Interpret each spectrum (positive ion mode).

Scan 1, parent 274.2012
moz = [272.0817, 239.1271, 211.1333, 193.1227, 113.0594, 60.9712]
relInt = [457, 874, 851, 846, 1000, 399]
assignment = ["", "", "C12H19O3+", "C12H17O2+", "C6H9O2+", ""]
Annotation: Composition C14H28NO4+; not identified further. (p = 0.92). RT 27.0 min. Energy setting: 30.

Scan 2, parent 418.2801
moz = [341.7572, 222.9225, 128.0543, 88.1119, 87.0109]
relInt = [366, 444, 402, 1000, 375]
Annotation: Not annotated. RT 26.4 min. Energy setting: 30.

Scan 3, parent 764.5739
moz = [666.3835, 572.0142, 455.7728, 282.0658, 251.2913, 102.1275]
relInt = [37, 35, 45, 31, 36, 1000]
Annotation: Not annotated. RT 25.1 min. Energy setting: 30.

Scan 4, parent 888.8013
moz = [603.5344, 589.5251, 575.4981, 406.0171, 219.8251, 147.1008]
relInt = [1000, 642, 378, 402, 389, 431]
assignment = ["C39H71O4+", "", "", "", "", "C7H15O3+"]
Annotation: Composition C56H106NO6+; not identified further. Likely class: Glycerolipids. (p = 0.99). RT 24.8 min. Energy setting: 30.

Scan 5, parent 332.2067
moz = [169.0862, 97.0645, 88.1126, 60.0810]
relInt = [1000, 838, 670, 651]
assignment = ["C9H13O3+", "C6H9O+", "C5H14N+", "C3H10N+"]
Annotation: Composition C16H30NO6+; not identified further. (p = 0.90). RT 27.5 min. Energy setting: 30.

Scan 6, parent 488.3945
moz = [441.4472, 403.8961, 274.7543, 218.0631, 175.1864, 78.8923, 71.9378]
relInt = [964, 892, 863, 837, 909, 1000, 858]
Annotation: Unknown. RT 25.7 min. Energy setting: 30.

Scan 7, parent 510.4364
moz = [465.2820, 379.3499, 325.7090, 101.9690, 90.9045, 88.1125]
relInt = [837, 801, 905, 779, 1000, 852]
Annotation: No confident match or formula. RT 24.6 min. Energy setting: 30.

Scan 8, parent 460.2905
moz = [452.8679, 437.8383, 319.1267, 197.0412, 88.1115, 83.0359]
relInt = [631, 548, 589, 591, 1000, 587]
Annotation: Unknown. RT 26.9 min. Energy setting: 30.

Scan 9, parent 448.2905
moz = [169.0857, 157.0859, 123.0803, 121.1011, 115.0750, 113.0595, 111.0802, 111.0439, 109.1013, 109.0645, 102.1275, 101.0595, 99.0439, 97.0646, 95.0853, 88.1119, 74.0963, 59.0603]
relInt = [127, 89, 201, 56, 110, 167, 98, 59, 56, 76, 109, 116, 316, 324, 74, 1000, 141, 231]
assignment = ["C9H13O3+", "C8H13O3+", "C8H11O+", "C9H13+", "C6H11O2+", "C6H9O2+", "C7H11O+", "C6H7O2+", "C8H13+", "C7H9O+", "", "C5H9O2+", "C5H7O2+", "C6H9O+", "C7H11+", "", "", ""]
Annotation: Composition C22H42NO8+; not identified further. (p = 0.93). RT 27.0 min. Energy setting: 30.

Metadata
Source: Caenorhabditis elegans
Acquired on: Thermo Orbitrap ID-X Tribrid
Time: day 1 adult
Medium: NGM plates with OP50, 51 mM NaCl
Genotype: wild type
Material: whole worms (day 1 adults)
Method: positive mode lipidomics, C18
Sample metadata: sample source: C.Elegans tissue
Data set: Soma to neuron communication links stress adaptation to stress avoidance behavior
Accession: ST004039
